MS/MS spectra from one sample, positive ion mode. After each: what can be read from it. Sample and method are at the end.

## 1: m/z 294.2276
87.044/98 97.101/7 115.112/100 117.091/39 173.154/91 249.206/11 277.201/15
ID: C14H32NO5+; most likely C14H28O5 as [M+NH4]+. No structure assigned. Observed at 293 s.
Structure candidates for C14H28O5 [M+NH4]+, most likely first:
- 2-[2-(2-butoxypropoxy)propoxy]propyl formate, CCCCOC(C)COC(C)COC(C)COC=O: 9%
- CCCCOCC(C)OCC(C)OCC(C)OC=O (in silico): 7%
- CCCCOCCCOCCCOCCCOC=O (in silico): 3%
- 2-[2-(2-butan-2-yloxypropoxy)propoxy]propyl formate, CCC(C)OC(C)COC(C)COC(C)COC=O: 3%
- not listed: 78%
Annotated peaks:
- m/z 87.044 C4H7O2+
- m/z 97.101 C7H13+
- m/z 115.112 C7H15O+
- m/z 117.091 C6H13O2+
- m/z 173.154 C10H21O2+
- m/z 249.206 C13H29O4+ loss of CH3NO
- m/z 277.201 C14H29O5+ loss of NH3

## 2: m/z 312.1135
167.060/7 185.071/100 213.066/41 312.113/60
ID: C20H14N3O+; most likely C20H13N3O as [M+H]+. No structure assigned. Observed at 294 s.
Structure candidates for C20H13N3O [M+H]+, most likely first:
- (1H-Indol-3-yl)(9H-pyrido[3,4-b]indol-1-yl)methanone, O=C(c1c[nH]c2ccccc12)c1nccc2c1[nH]c1ccccc12: 16%
- Marinoquinoline F, O=C(c1c[nH]c2ccccc12)c1nc2ccccc2c2cc[nH]c12: 10%
- not listed: 74%
Annotated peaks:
- m/z 167.060 C11H7N2+
- m/z 185.071 C11H9N2O+
- m/z 312.113 C20H14N3O+ precursor

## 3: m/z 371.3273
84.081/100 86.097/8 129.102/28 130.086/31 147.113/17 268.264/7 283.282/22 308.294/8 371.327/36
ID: The ion is C21H43N2O3+. Observed at 295 s.
Annotated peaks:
- m/z 84.081 C5H10N+
- m/z 86.097 C5H12N+
- m/z 129.102 C6H13N2O+
- m/z 130.086 C6H12NO2+
- m/z 147.113 C6H15N2O2+
- m/z 268.264 C17H34NO+
- m/z 308.294 C20H38NO+ loss of CH5NO2
- m/z 371.327 C21H43N2O3+ precursor

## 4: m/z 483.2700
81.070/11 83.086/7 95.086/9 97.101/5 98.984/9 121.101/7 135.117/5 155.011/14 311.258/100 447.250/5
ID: C22H44O9P+; most likely C22H43O9P as [M+H]+. No structure assigned. Observed at 295 s.
Annotated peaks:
- m/z 81.070 C6H9+
- m/z 83.086 C6H11+
- m/z 95.086 C7H11+
- m/z 97.101 C7H13+
- m/z 98.984 H4O4P+
- m/z 121.101 C9H13+
- m/z 135.117 C10H15+
- m/z 155.011 C3H8O5P+
- m/z 311.258 C19H35O3+
- m/z 447.250 C22H40O7P+ loss of 2 H2O

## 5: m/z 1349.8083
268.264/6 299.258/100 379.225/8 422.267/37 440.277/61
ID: No annotation. Observed at 297 s.

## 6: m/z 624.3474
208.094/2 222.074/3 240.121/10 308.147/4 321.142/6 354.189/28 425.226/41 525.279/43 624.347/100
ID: C29H51N3NaO10+; most likely C29H51N3O10 as [M+Na]+. No structure assigned. Likely class: Peptidomimetics. Observed at 298 s.
Annotated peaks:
- m/z 208.094 C9H15NNaO3+
- m/z 222.074 C9H13NNaO4+
- m/z 240.121 C10H19NNaO4+
- m/z 308.147 C14H23NNaO5+
- m/z 321.142 C14H22N2NaO5+
- m/z 624.347 C29H51N3NaO10+ precursor

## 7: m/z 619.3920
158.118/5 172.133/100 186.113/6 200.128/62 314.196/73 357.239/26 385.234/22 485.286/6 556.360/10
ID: C29H55N4O10+; most likely C29H51N3O10 as [M+NH4]+. No structure assigned. Observed at 299 s.
Annotated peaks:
- m/z 158.118 C8H16NO2+
- m/z 172.133 C9H18NO2+
- m/z 186.113 C9H16NO3+
- m/z 200.128 C10H18NO3+
- m/z 314.196 C16H28NO5+
- m/z 357.239 C18H33N2O5+
- m/z 385.234 C19H33N2O6+
- m/z 485.286 C24H41N2O8+
- m/z 556.360 C28H50N3O8+ loss of CH5NO2

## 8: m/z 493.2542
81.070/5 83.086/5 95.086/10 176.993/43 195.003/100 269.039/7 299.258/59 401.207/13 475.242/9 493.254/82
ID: [M+Na]+ of LPG 15:0, C21H43O9P. Observed at 299 s.
Annotated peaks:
- m/z 81.070 C6H9+
- m/z 83.086 C6H11+
- m/z 95.086 C7H11+
- m/z 176.993 C3H7NaO5P+
- m/z 195.003 C3H9NaO6P+
- m/z 269.039 C6H15NaO8P+
- m/z 299.258 C18H35O3+
- m/z 475.242 C21H41NaO8P+ loss of H2O
- m/z 493.254 C21H43NaO9P+ precursor

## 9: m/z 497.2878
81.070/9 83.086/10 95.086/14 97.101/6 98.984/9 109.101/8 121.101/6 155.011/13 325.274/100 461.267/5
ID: C23H46O9P+; most likely C23H45O9P as [M+H]+. No structure assigned. Likely class: Glycerophospholipids. Observed at 302 s.
Annotated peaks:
- m/z 81.070 C6H9+
- m/z 83.086 C6H11+
- m/z 95.086 C7H11+
- m/z 97.101 C7H13+
- m/z 98.984 H4O4P+
- m/z 109.101 C8H13+
- m/z 121.101 C9H13+
- m/z 155.011 C3H8O5P+
- m/z 325.274 C20H37O3+
- m/z 461.267 C23H42O7P+ loss of 2 H2O

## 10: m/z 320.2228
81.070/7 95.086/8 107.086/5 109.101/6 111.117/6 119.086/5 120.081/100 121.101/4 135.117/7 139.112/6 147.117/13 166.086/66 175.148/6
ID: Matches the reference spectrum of Phe-C10:0. Formula C19H29NO3, ion [M+H]+, structure CCCCCCCCCC(=O)NC(Cc1ccccc1)C(=O)O. Observed at 307 s.
Annotated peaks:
- m/z 81.070 C6H9+
- m/z 95.086 C7H11+
- m/z 107.086 C8H11+
- m/z 109.101 C8H13+
- m/z 111.117 C8H15+
- m/z 119.086 C9H11+
- m/z 120.081 C8H10N+ phenylalanine immonium
- m/z 121.101 C9H13+
- m/z 135.117 C10H15+
- m/z 139.112 C9H15O+
- m/z 147.117 C11H15+
- m/z 166.086 C9H12NO2+ from *NC(Cc1ccccc1)C(=O)O
- m/z 175.148 C13H19+

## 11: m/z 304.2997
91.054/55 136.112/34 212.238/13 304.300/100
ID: C21H38N+; most likely C21H38N as [M]+. No structure assigned. Observed at 308 s.
Structure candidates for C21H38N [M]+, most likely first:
- Benzododecinium, CCCCCCCCCCCC[N+](C)(C)Cc1ccccc1: 30%
- benzyl-dodecan-2-yl-dimethylazanium, CCCCCCCCCCC(C)[N+](C)(C)Cc1ccccc1: 5%
- not listed: 65%
Annotated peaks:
- m/z 91.054 C7H7+
- m/z 136.112 C9H14N+
- m/z 212.238 C14H30N+ loss of C7H8
- m/z 304.300 C21H38N+ precursor

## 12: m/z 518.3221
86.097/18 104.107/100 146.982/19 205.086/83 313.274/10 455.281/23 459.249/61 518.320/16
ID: Level 3: C24H50NO7P | [M+Na]+ | LPC 16:0 or isomer. The spectrum gives chain length, not branching or attachment site. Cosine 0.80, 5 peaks. Observed at 308 s.
Annotated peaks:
- m/z 86.097 C5H12N+
- m/z 104.107 C5H14NO+
- m/z 146.982 C2H5NaO4P+
- m/z 313.274 C19H37O3+
- m/z 459.249 C21H41NaO7P+ loss of C3H9N
- m/z 518.320 C24H50NNaO7P+ precursor

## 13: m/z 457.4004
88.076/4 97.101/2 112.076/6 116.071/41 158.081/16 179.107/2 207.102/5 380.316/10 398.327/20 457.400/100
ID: The ion is C26H53N2O4+. Observed at 310 s.
Annotated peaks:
- m/z 88.076 C4H10NO+
- m/z 97.101 C7H13+
- m/z 112.076 C6H10NO+
- m/z 116.071 C5H10NO2+
- m/z 158.081 C7H12NO3+
- m/z 179.107 C11H15O2+
- m/z 207.102 C12H15O3+
- m/z 380.316 C23H42NO3+ loss of C3H11NO
- m/z 398.327 C23H44NO4+ loss of C3H9N
- m/z 457.400 C26H53N2O4+ precursor

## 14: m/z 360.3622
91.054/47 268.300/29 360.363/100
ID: The ion is C25H46N+. Likely class: Benzene and substituted derivatives. Observed at 310 s.
Annotated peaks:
- m/z 91.054 C7H7+
- m/z 268.300 C18H38N+ loss of C7H8
- m/z 360.363 C25H46N+ precursor

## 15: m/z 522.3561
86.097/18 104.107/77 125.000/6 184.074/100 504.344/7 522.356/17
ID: LPC 18:1, C26H52NO7P, [M+H]+; lysophosphatidylcholine by its class-specific fragments. Observed at 312 s.
Annotated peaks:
- m/z 86.097 C5H12N+
- m/z 104.107 C5H14NO+
- m/z 125.000 C2H6O4P+
- m/z 184.074 C5H15NO4P+
- m/z 504.344 C26H51NO6P+ loss of H2O
- m/z 522.356 C26H53NO7P+ precursor

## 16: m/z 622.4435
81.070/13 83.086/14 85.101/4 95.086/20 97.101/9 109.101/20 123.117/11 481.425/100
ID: [M+H]+ of PE 27:0, C32H64NO8P (rule-based lipid annotation). Observed at 313 s.
Annotated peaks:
- m/z 81.070 C6H9+
- m/z 83.086 C6H11+
- m/z 85.101 C6H13+
- m/z 95.086 C7H11+
- m/z 97.101 C7H13+
- m/z 109.101 C8H13+
- m/z 123.117 C9H15+
- m/z 481.425 C30H57O4+

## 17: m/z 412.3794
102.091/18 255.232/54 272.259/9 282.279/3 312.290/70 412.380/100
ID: C25H50NO3+; most likely C25H49NO3 as [M+H]+. No structure assigned. Likely class: Fatty Acyls. Observed at 317 s.
Structure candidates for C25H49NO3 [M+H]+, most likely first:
- CCCCCCCCCCCCCC(=O)OCCN1C(C)(C)CC(O)CC1(C)C (in silico): 18%
- not listed: 82%
Annotated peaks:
- m/z 102.091 C5H12NO+
- m/z 255.232 C16H31O2+
- m/z 272.259 C16H34NO2+
- m/z 282.279 C18H36NO+
- m/z 312.290 C19H38NO2+
- m/z 412.380 C25H50NO3+ precursor

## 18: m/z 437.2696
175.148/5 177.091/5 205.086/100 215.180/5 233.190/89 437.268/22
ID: The ion is C28H37O4+. Observed at 320 s.
Annotated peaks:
- m/z 175.148 C13H19+
- m/z 177.091 C11H13O2+
- m/z 205.086 C12H13O3+
- m/z 215.180 C16H23+
- m/z 233.190 C16H25O+
- m/z 437.268 C28H37O4+ precursor

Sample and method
Organism: Bacillus cereus
Instrument: Q Exactive
Preparation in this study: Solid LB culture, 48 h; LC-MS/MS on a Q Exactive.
Sample: medium: LB agar; strain: AH187; time: 48 h
Study: Baccereus
Repository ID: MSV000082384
